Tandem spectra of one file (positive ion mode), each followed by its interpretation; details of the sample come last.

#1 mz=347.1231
m=347.1249;h=616 [precursor] / m=329.1142;h=999 [C17H17N2O5+ (H2O lost)] / m=311.1039;h=607 [C17H15N2O4+ (2 H2O lost)] / m=301.1195;h=284 [C16H17N2O4+ (CH2O2 lost)] / m=293.0931;h=254 [C17H13N2O3+ (3 H2O lost)] / m=283.1106;h=82 / m=239.0823;h=190 [C14H11N2O2+] / m=86.0972;h=88 [C5H12N+] / m=72.0816;h=85 [C4H10N+] / m=70.0660;h=79 [C4H8N+]
Annotation: Likely formula C17H18N2O6 ([M+H]+, ion C17H19N2O6+). Class: Harmala alkaloids. Estimated probability 0.96. Retention 426 s.
Possible structures for C17H18N2O6 [M+H]+ (probability): 13% O=C(O)c1cc2c([nH]c3ccccc32)c(C(O)CC(O)C(O)CO)n1 (in silico); 4% O=C(O)C(O)CC(O)C(O)C(O)c1nccc2c1[nH]c1ccccc12 (in silico); 83% other

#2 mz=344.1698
m=326.1613;h=999 [C16H24NO6+ (H2O lost)] / m=308.1503;h=129 [C16H22NO5+ (2 H2O lost)] / m=296.1501;h=419 [C15H22NO5+ (CH4O2 lost)] / m=280.1551;h=343 [C15H22NO4+ (CH2O2 + H2O lost)] / m=152.0826;h=116 / m=120.0813;h=116 [C8H10N+] / m=116.0712;h=233 [C5H10NO2+] / m=86.0972;h=206 [C5H12N+] / m=72.0816;h=209 [C4H10N+] / m=70.0659;h=146 [C4H8N+]
Annotation: Tentative composition C16H26NO7+. This ion alone may not settle the call. Estimated probability 0.57. Retention 426 s.

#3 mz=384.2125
m=366.1579;h=167 / m=356.1402;h=232 / m=241.1552;h=184 [C12H21N2O3+] / m=213.1241;h=793 [C10H17N2O3+] / m=144.1024;h=515 [C7H14NO2+] / m=128.0712;h=999 [C6H10NO2+] / m=116.0712;h=363 [C5H10NO2+] / m=86.0973;h=207 [C5H12N+] / m=72.0815;h=150 [C4H10N+] / m=70.0659;h=563 [C4H8N+]
Annotation: Likely formula C18H29N3O6 ([M+H]+, ion C18H30N3O6+). Estimated probability 0.95. Retention 427 s.
Possible structures for C18H29N3O6 [M+H]+ (probability): 10% CC(O)C(=O)NC(C(=O)N1CCCC1C(=O)N1CCCC1C(=O)O)C(C)C (in silico); 90% other

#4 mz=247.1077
m=247.1095;h=500 [precursor] / m=230.0821;h=412 [C13H12NO3+ (NH3 lost)] / m=229.0986;h=133 [C13H13N2O2+ (H2O lost)] / m=202.0870;h=121 [C12H12NO2+ (CH3NO lost)] / m=188.0711;h=211 [C11H10NO2+ (C2H5NO lost)] / m=184.0763;h=120 [C12H10NO+ (CH5NO2 lost)] / m=174.0919;h=262 [C11H12NO+ (C2H3NO2 lost)] / m=170.0604;h=109 [C11H8NO+ (C2H7NO2 lost)] / m=156.0813;h=999 [C11H10N+ (C2H5NO3 lost)] / m=132.0812;h=165 [C9H10N+]
Annotation: The ion is C13H15N2O3+. Estimated probability 1.00. Retention 427 s.

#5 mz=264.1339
m=264.1353;h=798 [precursor] / m=166.0867;h=62 [C9H12NO2+ (C4H6N2O lost)] / m=135.0920;h=999 [C8H11N2+] / m=121.0848;h=33 / m=120.0813;h=52 [C8H10N+] / m=116.0712;h=56 [C5H10NO2+] / m=72.0816;h=371 [C4H10N+]
Annotation: Tentative composition C13H18N3O3+. Estimated probability 0.59. Retention 428 s.

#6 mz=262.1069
m=262.1078;h=999 [precursor] / m=244.0975;h=55 [C14H14NO3+ (H2O lost)] / m=200.1074;h=51 [C13H14NO+ (CH2O3 lost)] / m=198.0920;h=127 [C13H12NO+ (CH2O2 + H2O lost)] / m=175.0633;h=129 [C10H9NO2+•] / m=120.0812;h=50 [C8H10N+] / m=116.0712;h=61 [C5H10NO2+] / m=91.0549;h=254 [C7H7+] / m=72.0816;h=25 [C4H10N+] / m=70.0659;h=26 [C4H8N+]
Annotation: Likely formula C14H15NO4 ([M+H]+, ion C14H16NO4+). Estimated probability 0.95. Retention 430 s.

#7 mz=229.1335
m=229.1338;h=633 [precursor] / m=70.0659;h=999 [C4H8N+]
Annotation: Likely formula C14H16N2O ([M+H]+, ion C14H17N2O+). Estimated probability 0.86. Retention 430 s.
Possible structures (probability): 6% Nefiracetam, Cc1cccc(C)c1NC(=O)CN1CCCC1=O as [M+H-H2O]+; 5% (2-methyl-1H-indol-3-yl)-pyrrolidin-2-ylmethanone, Cc1[nH]c2ccccc2c1C(=O)C1CCCN1 as [M+H]+; 89% other

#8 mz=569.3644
m=323.1978;h=270 [C17H27N2O4+] / m=312.2289;h=458 [C16H30N3O3+] / m=258.1454;h=169 [C11H20N3O4+] / m=213.1604;h=977 [C11H21N2O2+] / m=187.1083;h=999 [C8H15N2O3+] / m=185.1655;h=369 [C10H21N2O+] / m=169.0978;h=98 [C8H13N2O2+] / m=86.0972;h=241 [C5H12N+] / m=72.0816;h=242 [C4H10N+] / m=70.0659;h=341 [C4H8N+]
Annotation: Likely formula C27H48N6O7 ([M+H]+, ion C27H49N6O7+). Class: Polypeptides. Estimated probability 0.96. Retention 432 s.

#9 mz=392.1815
m=392.1821;h=278 [precursor] / m=277.1195;h=153 [C14H17N2O4+] / m=245.1137;h=504 [C10H17N2O5+] / m=227.1037;h=143 [C10H15N2O4+] / m=217.1347;h=74 [C13H17N2O+] / m=199.1083;h=318 [C9H15N2O3+] / m=166.0868;h=63 [C9H12NO2+] / m=120.0813;h=112 [C8H10N+] / m=86.0972;h=62 [C5H12N+] / m=70.0660;h=999 [C4H8N+]
Annotation: Likely formula C19H25N3O6 ([M+H]+, ion C19H26N3O6+). Estimated probability 0.75. Retention 432 s.
Possible structures for C19H25N3O6 [M+H]+ (probability): 9% Pro-Phe-Glu, O=C(O)CCC(NC(=O)C(Cc1ccccc1)NC(=O)C1CCCN1)C(=O)O; 9% Pro-Glu-Phe, O=C(O)CCC(NC(=O)C1CCCN1)C(=O)NC(Cc1ccccc1)C(=O)O; 3% COC(=O)C(CC(=O)O)NC(=O)C1CCCN1C(=O)C(N)Cc1ccccc1 (in silico); 79% other

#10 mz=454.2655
m=339.2031;h=162 [C16H27N4O4+] / m=229.1556;h=98 [C11H21N2O3+] / m=227.1030;h=110 [C10H15N2O4+] / m=226.1194;h=999 [C10H16N3O3+] / m=198.1262;h=124 / m=116.0712;h=338 [C5H10NO2+] / m=110.0719;h=81 [C5H8N3+] / m=86.0971;h=133 [C5H12N+] / m=72.0816;h=168 [C4H10N+] / m=70.0659;h=611 [C4H8N+]
Annotation: Likely formula C21H35N5O6 ([M+H]+, ion C21H36N5O6+). Class: Polypeptides. Estimated probability 1.00. Retention 432 s.

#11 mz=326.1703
m=195.1134;h=66 [C10H15N2O2+] / m=183.1134;h=313 [C9H15N2O2+] / m=177.1028;h=43 [C10H13N2O+] / m=177.0552;h=136 [C10H9O3+] / m=116.0711;h=999 [C5H10NO2+] / m=96.0451;h=39 / m=86.0972;h=41 [C5H12N+] / m=81.0343;h=99 [C5H5O+] / m=72.0816;h=65 [C4H10N+] / m=70.0659;h=209 [C4H8N+]
Annotation: The ion is C15H24N3O5+. Class: Carboxylic acids and derivatives. Estimated probability 0.97. Retention 433 s.
Possible structures (probability): 10% Glu-Val-Pro, CC(C)C(NC(=O)C(N)CCC(=O)O)C(=O)N1CCCC1C(=O)O as [M+H-H2O]+; 7% CC(C)C(NC(=O)C1CCC(=O)N1)C(=O)N1CCCC1C(=O)O as [M+H]+ (in silico); 83% other

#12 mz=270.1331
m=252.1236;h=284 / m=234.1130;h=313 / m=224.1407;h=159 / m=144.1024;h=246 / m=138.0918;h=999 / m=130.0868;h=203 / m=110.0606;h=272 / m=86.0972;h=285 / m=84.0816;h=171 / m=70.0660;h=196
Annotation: No annotation. Retention 434 s.

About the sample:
Source given for the study: cereal vinegar sediment (food)
Acquired on: Q Exactive HF-X
Sample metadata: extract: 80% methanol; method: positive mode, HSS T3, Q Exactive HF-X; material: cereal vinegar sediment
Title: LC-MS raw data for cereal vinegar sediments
